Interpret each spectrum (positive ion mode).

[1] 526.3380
strong (>30%): 81.0701 [C6H9+] 85.1014 [C6H13+] 89.0598 93.0700 [C7H9+] 95.0857 [C7H11+] 133.0860 133.1011 [C10H13+] 161.1326 [C12H17+] 196.1698 [C12H22NO+] 214.1802 [C12H24NO2+] 295.2273 [C18H31O3+] 508.3269 [C28H46NO7+ (loss of H2O)]
medium (5-30%): 109.1015 [C8H13+] 121.1014 [C9H13+]
Call: Tentative composition C28H48NO8+. RT 10.7 min.

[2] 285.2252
strong (>30%): 285.2247 [C17H33OS+ (precursor)]
medium (5-30%): 77.0058 [C2H5OS+] 81.0701 [C6H9+] 83.0857 [C6H11+] 95.0856 [C7H11+] 97.1013 [C7H13+] 109.1013 [C8H13+] 111.1169 [C8H15+] 123.1169 [C9H15+]
weak (<5%): 91.0213 [C3H7OS+] 137.1325 [C10H17+] 147.0838 [C7H15OS+] 151.1484 [C11H19+] 235.2419 [C17H31+ (loss of H2OS)]
Call: Likely formula C17H32OS ([M+H]+, ion C17H33OS+). RT 10.8 min.

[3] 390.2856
strong (>30%): 111.0441 [C6H7O2+] 115.0754 [C6H11O2+] 129.0546 [C6H9O3+] 143.0703 [C7H11O3+] 161.0809 [C7H13O4+]
medium (5-30%): 83.0493 [C5H7O+] 97.0649 [C6H9O+] 99.0441 [C5H7O2+] 101.0598 [C5H9O2+] 147.0652 [C6H11O4+] 163.1481 [C12H19+] 181.1587 [C12H21O+] 213.1849 [C13H25O2+] 309.2061 [C18H29O4+ (loss of C2H11NO2)]
Call: Likely formula C20H36O6 ([M+NH4]+, ion C20H40NO6+). Likely class: Fatty Acyls. RT 10.8 min.

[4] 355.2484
strong (>30%): 139.0754 [C8H11O2+] 263.2007 [C17H27O2+ (loss of C3H8O3)] 291.1955 [C18H27O3+ (loss of C2H8O2)] 323.2221 [C19H31O4+ (loss of CH4O)] 324.3262
medium (5-30%): 85.1014 [C6H13+] 95.0856 [C7H11+] 113.0961 [C7H13O+] 125.0597 [C7H9O2+] 155.1067 [C9H15O2+] 179.1067 [C11H15O2+] 181.1223 [C11H17O2+] 211.1325 [C12H19O3+] 355.2457 [C20H35O5+ (precursor)]
Call: Likely formula C20H34O5 ([M+H]+, ion C20H35O5+). RT 10.8 min.

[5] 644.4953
strong (>30%): 89.0598 [C4H9O2+] 133.0860 [C6H13O3+]
medium (5-30%): 85.1014 [C6H13+] 87.0442 [C4H7O2+] 117.0911 [C6H13O2+] 177.1123 [C8H17O4+] 257.2477 [C16H33O2+]
weak (<5%): 97.1013 [C7H13+] 111.1169 [C8H15+] 221.1385 [C10H21O5+] 301.2738 [C18H37O3+] 627.4680 [C32H67O11+ (loss of NH3)]
Call: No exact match. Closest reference: Polidocanol, CCCCCCCCCCCCOCCOCCOCCOCCOCCOCCOCCOCCOCCO ([M+NH4]+ 600.4681), shifted by +44.0262 (+C2H4O). Ion C32H70NO11+, neutral C32H66O11. Treat the relationship as a lead only. RT 10.8 min.

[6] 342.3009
strong (>30%): 95.0856 [C7H11+] 109.1013 [C8H13+] 127.1118 [C8H15O+] 161.1326 [C12H17+] 179.1431 [C12H19O+] 198.1853 [C12H24NO+] 214.1803 [C12H24NO2+]
medium (5-30%): 81.0701 [C6H9+] 83.0857 [C6H11+] 111.1168 [C8H15+] 163.1482 [C12H19+] 181.1587 [C12H21O+] 197.1536 [C12H21O2+] 215.1643 [C12H23O3+]
Call: Ion formula C20H40NO3+; adduct and structure open. RT 10.8 min.

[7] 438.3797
strong (>30%): 85.1014 [C6H13+] 89.0598 133.0860 239.1491 [C10H23O6+] 421.3533 [C23H49O6+ (loss of NH3)]
medium (5-30%): 87.0442 [C4H7O2+] 91.0543 [C7H7+] 99.1169 [C7H15+] 103.0391 [C4H7O3+] 103.0754 [C5H11O2+] 111.1169 [C8H15+] 151.0967 [C6H15O4+] 177.1122
weak (<5%): 195.1227 [C8H19O5+]
Call: Likely formula C23H48O6 ([M+NH4]+, ion C23H52NO6+). Likely class: Organooxygen compounds. RT 10.8 min.
Candidates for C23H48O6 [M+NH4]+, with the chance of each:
  2-[2-[2-[2-(2-tridecoxyethoxy)ethoxy]ethoxy]ethoxy]ethanol, CCCCCCCCCCCCCOCCOCCOCCOCCOCCO (30%)
  other (70%)

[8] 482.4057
strong (>30%): 85.1014 [C6H13+] 89.0599 133.0861 283.1755 [C12H27O7+] 465.3792 [C25H53O7+ (loss of NH3)]
medium (5-30%): 177.1124
weak (<5%): 83.0858 97.1014 99.1170 111.1170 [C8H15+] 113.1325 195.1228 239.1490 271.2636
Call: Likely formula C25H52O7 ([M+NH4]+, ion C25H56NO7+). Likely class: Organooxygen compounds. RT 10.9 min.
Candidates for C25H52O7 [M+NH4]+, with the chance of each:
  CCCCCCCCCCCCCOCCOCCOCCOCCOCCOCCO (30%)
  CC(C)CCCCCCCCCCOCCOCCOCCOCCOCCOCCO (9%)
  other (61%)

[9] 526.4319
strong (>30%): 89.0599 133.0861
medium (5-30%): 85.1014 [C6H13+] 111.1170 [C8H15+] 117.0911 [C6H13O2+] 177.1124 327.2015 [C14H31O8+] 509.4051 [C27H57O8+ (loss of NH3)]
weak (<5%): 87.0442 [C4H7O2+] 99.1170 113.1324 221.1381 283.1756 315.2898
Call: Likely formula C27H56O8 ([M+NH4]+, ion C27H60NO8+). RT 10.9 min.
Candidates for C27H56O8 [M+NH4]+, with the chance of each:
  CCCCCCCCCCCCCOCCOCCOCCOCCOCCOCCOCCO (19%)
  CCCCCCCCCCCC(C)OCCOCCOCCOCCOCCOCCOCCO (in silico) (10%)
  other (71%)

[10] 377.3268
strong (>30%): 85.1015 [C6H13+] 89.0599 133.0861 195.1230 [C8H19O5+]
medium (5-30%): 107.0706 [C4H11O3+] 151.0968 [C6H15O4+] 177.1126
weak (<5%): 81.0702 83.0857 [C6H11+] 85.0649 95.0856 97.1016 109.1013 [C8H13+] 111.1168 [C8H15+]
Call: Ion formula C21H45O5+; adduct and structure open. RT 10.9 min.

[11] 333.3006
strong (>30%): 85.1014 [C6H13+] 89.0599 151.0967 [C6H15O4+]
medium (5-30%): 91.0544 [C7H7+] 95.0857 [C7H11+] 107.0705 [C4H11O3+] 107.0859 [C8H11+] 121.1015 [C9H13+] 133.0862 135.1168 [C10H15+] 283.2422
weak (<5%): 109.1013 [C8H13+] 133.1010 [C10H13+] 173.1328
Call: Ion formula C19H41O4+; adduct and structure open. Likely class: Organooxygen compounds. RT 10.9 min.

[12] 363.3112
strong (>30%): 89.0599 133.0861
medium (5-30%): 85.1014 [C6H13+] 107.0704 [C4H11O3+] 177.1124 195.1229 [C8H19O5+]
weak (<5%): 151.0967 [C6H15O4+] 363.3096 [C20H43O5+ (precursor)]
Call: Ion formula C20H43O5+; adduct and structure open. RT 10.9 min.

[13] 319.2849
strong (>30%): 89.0599
medium (5-30%): 85.1014 [C6H13+] 107.0704 [C4H11O3+] 133.0861 151.0967 [C6H15O4+]
Call: [M+H]+ of C18H38O4. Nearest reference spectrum Triethylene Glycol Monododecyl Ether, C(C)CCCCCCCCCCOCCOCCOCCO; the fit is partial, so an isomer is as likely. Chain, branch and double-bond positions are not determined. RT 10.9 min.

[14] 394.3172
strong (>30%): 89.0598 [C4H9O2+] 133.0860 [C6H13O3+] 195.1228 [C8H19O5+]
medium (5-30%): 85.1014 [C6H13+] 107.0704 [C4H11O3+] 115.1119 [C7H15O+] 131.0704 [C6H11O3+] 151.0966 [C6H15O4+] 177.1124 [C8H17O4+] 377.3266
weak (<5%): 93.0700
Call: Likely formula C20H40O6 ([M+NH4]+, ion C20H44NO6+). RT 11.0 min.

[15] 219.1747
strong (>30%): 219.1743 [C15H23O+ (precursor)]
medium (5-30%): 133.1013 [C10H13+ (loss of C5H10O)] 203.1433 [C14H19O+ (loss of CH4)]
weak (<5%): 105.0699 [C8H9+] 119.0857 [C9H11+] 121.1013 [C9H13+ (loss of C6H10O)] 125.0599 131.0855 [C10H11+ (loss of C5H12O)] 145.1012 [C11H13+ (loss of C4H10O)] 147.1171 [C11H15+ (loss of C4H8O)] 159.0806 159.1169 [C12H15+ (loss of C3H8O)] 173.1327 [C13H17+ (loss of C2H6O)] 201.1275
Call: Ion formula C15H23O+; adduct and structure open. RT 11.0 min.

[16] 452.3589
strong (>30%): 85.1014 [C6H13+] 89.0599 [C4H9O2+] 131.1068 [C7H15O2+] 133.0860 [C6H13O3+] 239.1491 [C10H23O6+] 435.3686
medium (5-30%): 87.0442 [C4H7O2+] 91.0544 [C7H7+] 95.0857 [C7H11+] 111.1169 [C8H15+] 115.0753 [C6H11O2+] 117.0547 [C5H9O3+] 133.1008 [C10H13+] 177.1127 [C8H17O4+]
Call: Likely formula C23H46O7 ([M+NH4]+, ion C23H50NO7+). RT 11.0 min.

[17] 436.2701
strong (>30%): 149.0962 [C10H13O+] 281.1902 299.2008 [C20H27O2+]
medium (5-30%): 95.0856 [C7H11+] 107.0856 [C8H11+] 111.0442 [C6H7O2+] 121.1012 [C9H13+] 133.1012 [C10H13+] 161.1327 [C12H17+] 211.1484 [C16H19+] 213.1639 [C16H21+] 239.1433 [C17H19O+] 253.1954 [C19H25+] 271.2060 [C19H27O+]
Call: Likely formula C24H34O6 ([M+NH4]+, ion C24H38NO6+). RT 11.0 min.

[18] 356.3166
strong (>30%): 95.0856 [C7H11+] 109.1013 [C8H13+] 127.1118 [C8H15O+] 175.1482 [C13H19+] 193.1588 [C13H21O+] 212.2010 [C13H26NO+] 228.1960 [C13H26NO2+]
medium (5-30%): 81.0701 [C6H9+] 83.0857 [C6H11+] 97.1013 [C7H13+] 111.1169 [C8H15+] 177.1638 [C13H21+] 195.1744 [C13H23O+] 211.1694 [C13H23O2+]
Call: Ion formula C21H42NO3+; adduct and structure open. RT 11.0 min.

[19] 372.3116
strong (>30%): 93.0700 [C7H9+] 133.1012 [C10H13+] 151.1118 [C10H15O+]
medium (5-30%): 75.0444 [C3H7O2+] 81.0701 [C6H9+] 91.0543 [C7H7+] 105.0699 [C8H9+] 107.0856 [C8H11+] 123.1168 [C9H15+] 125.0962 [C8H13O+] 355.2846 [C21H39O4+ (loss of NH3)]
weak (<5%): 109.1012 135.1168
Call: Likely formula C21H38O4 ([M+NH4]+, ion C21H42NO4+). RT 11.1 min.

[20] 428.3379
strong (>30%): 133.1013 [C10H13+] 151.1119 [C10H15O+] 243.1958 [C14H27O3+]
medium (5-30%): 81.0702 [C6H9+] 93.0700 [C7H9+] 99.0805 [C6H11O+] 99.1169 [C7H15+] 105.0700 [C8H9+] 107.0856 [C8H11+] 127.1119 [C8H15O+] 135.1168 [C10H15+] 195.1018 [C11H15O3+] 271.1908 [C15H27O4+] 393.3005 [C24H41O4+ (loss of H2O + NH3)]
Call: Likely formula C24H42O5 ([M+NH4]+, ion C24H46NO5+). RT 11.1 min.

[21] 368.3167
strong (>30%): 154.1228 [C9H16NO+] 186.1490 [C10H20NO2+]
medium (5-30%): 109.1013 [C8H13+]
weak (<5%): 95.0857 [C7H11+]
Call: Likely formula C22H41NO3 ([M+H]+, ion C22H42NO3+). RT 11.1 min.

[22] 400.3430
strong (>30%): 115.1119 [C7H15O+] 139.0754 [C8H11O2+] 167.1069 [C10H15O2+] 251.2007 269.2113 [C16H29O3+] 383.3158 [C23H43O4+ (loss of NH3)]
medium (5-30%): 93.0701 [C7H9+] 97.0649 [C6H9O+] 99.0442 [C5H7O2+] 111.1170 [C8H15+] 121.1014 [C9H13+] 131.0857 [C10H11+] 173.1537 [C10H21O2+] 211.1695 [C13H23O2+]
Call: Ion formula C23H46NO4+; adduct and structure open. RT 11.1 min.

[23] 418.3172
strong (>30%): 85.0650 [C5H9O+] 107.0857 [C8H11+] 111.1170 [C8H15+] 153.0912 [C9H13O2+]
medium (5-30%): 81.0702 [C6H9+] 93.0700 [C7H9+] 109.0650 [C7H9O+] 111.0806 [C7H11O+] 125.0962 [C8H13O+] 129.1275 [C8H17O+] 135.0805 [C9H11O+] 170.1178 [C9H16NO2+] 185.1173 [C10H17O3+] 199.1694 [C12H23O2+]
Call: Likely formula C22H40O6 ([M+NH4]+, ion C22H44NO6+). RT 11.2 min.

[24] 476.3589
strong (>30%): 117.0547 [C5H9O3+] 339.2895 [C21H39O3+] 381.3003 [C23H41O4+ (loss of C2H9NO3)]
medium (5-30%): 81.0702 [C6H9+] 83.0857 [C6H11+] 91.0543 [C7H7+] 93.0701 [C7H9+] 95.0856 [C7H11+] 97.1013 [C7H13+] 107.0857 [C8H11+] 109.1012 [C8H13+] 111.1170 [C8H15+] 133.1013 [C10H13+] 265.2537 [C18H33O+]
Call: Likely formula C25H46O7 ([M+NH4]+, ion C25H50NO7+). RT 11.2 min.
Candidates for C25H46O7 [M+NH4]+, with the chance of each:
  CCCCCCCCCCCCCCCC(CC(=O)OC(CO)COC(C)=O)OC(C)=O (9%)
  other (91%)

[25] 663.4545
strong (>30%): 383.1411 [C22H24O4P+] 439.2035 [C26H32O4P+] 495.2664 [C30H40O4P+] 551.3288 [C34H48O4P+] 607.3914 [C38H56O4P+ (loss of C4H8)]
medium (5-30%): 327.0785 663.4559 [C42H64O4P+ (precursor)]
Call: Level 2: Tris(2,4-di-tert-butylphenyl)phosphate | C42H63O4P | [M+H]+ | CC(C)(C)c1ccc(OP(=O)(Oc2ccc(C(C)(C)C)cc2C(C)(C)C)Oc2ccc(C(C)(C)C)cc2C(C)(C)C)c(C(C)(C)C)c1. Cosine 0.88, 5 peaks. RT 11.2 min.

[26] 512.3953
strong (>30%): 89.0598 93.0700 [C7H9+] 111.1169 [C8H15+] 113.0962 [C7H13O+] 121.1011 [C9H13+] 133.1012 [C10H13+] 151.1117 [C10H15O+] 219.1746 [C15H23O+] 277.2163 [C18H29O2+] 309.2427 [C19H33O3+]
medium (5-30%): 95.0857 [C7H11+] 107.0855 [C8H11+] 165.1275 [C11H17O+] 295.2271 [C18H31O3+]
Call: Tentative composition C29H54NO6+. RT 11.2 min.

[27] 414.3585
strong (>30%): 175.1483 [C13H19+] 210.1854 [C13H24NO+] 228.1961 [C13H26NO2+]
medium (5-30%): 75.0444 [C3H7O2+] 81.0701 [C6H9+] 83.0858 [C6H11+] 95.0856 [C7H11+] 97.1013 [C7H13+] 109.1013 [C8H13+] 119.0857 [C9H11+] 133.1011 [C10H13+] 193.1588 [C13H21O+] 211.1692 [C13H23O2+] 212.2009 [C13H26NO+]
Call: Tentative composition C24H48NO4+. RT 11.2 min.

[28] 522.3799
strong (>30%): 93.0700 [C7H9+] 111.1170 [C8H15+] 133.1013 [C10H13+] 151.1119 [C10H15O+]
medium (5-30%): 81.0702 [C6H9+] 91.0543 [C7H7+] 95.0856 [C7H11+] 107.0856 [C8H11+] 109.1013 [C8H13+] 129.1274 [C8H17O+] 145.1225 [C8H17O2+] 199.1694 [C12H23O2+] 276.2327 [C18H30NO+] 316.1745
Call: Ion formula C30H52NO6+; adduct and structure open. RT 11.3 min.

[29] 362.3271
strong (>30%): 109.1013 [C8H13+] 165.1639 [C12H21+] 183.1745 [C12H23O+]
medium (5-30%): 95.0856 [C7H11+] 97.1013 [C7H13+] 163.1329 [C8H19O3+]
weak (<5%): 123.1166
Call: Likely formula C20H40O4 ([M+NH4]+, ion C20H44NO4+). RT 11.3 min.

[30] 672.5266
strong (>30%): 89.0598 [C4H9O2+] 133.0860 [C6H13O3+]
medium (5-30%): 85.1014 [C6H13+] 87.0442 [C4H7O2+] 111.1169 [C8H15+] 117.0910 [C6H13O2+] 177.1123 [C8H17O4+] 285.2786 [C18H37O2+]
weak (<5%): 83.0856 93.0699 97.1013 [C7H13+] 329.3047 655.4965 672.5295 [C34H74NO11+ (precursor)]
Call: Likely formula C34H70O11 ([M+NH4]+, ion C34H74NO11+). RT 11.3 min.
Candidates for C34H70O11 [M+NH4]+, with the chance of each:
  CCCCCCCCCCCCCCOCCOCCOCCOCCOCCOCCOCCOCCOCCOCCO (50%)
  other (50%)

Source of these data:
Source given for the study: environmental samples
Acquired on: Q Exactive
Preparation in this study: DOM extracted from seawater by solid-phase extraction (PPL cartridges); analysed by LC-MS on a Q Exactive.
This injection: extract: solid-phase extraction (PPL); setting: coral reef; material: coral reef seawater dissolved organic matter; method: Q Exactive LC-MS
Dataset: DOM - Curacao Coral Reef
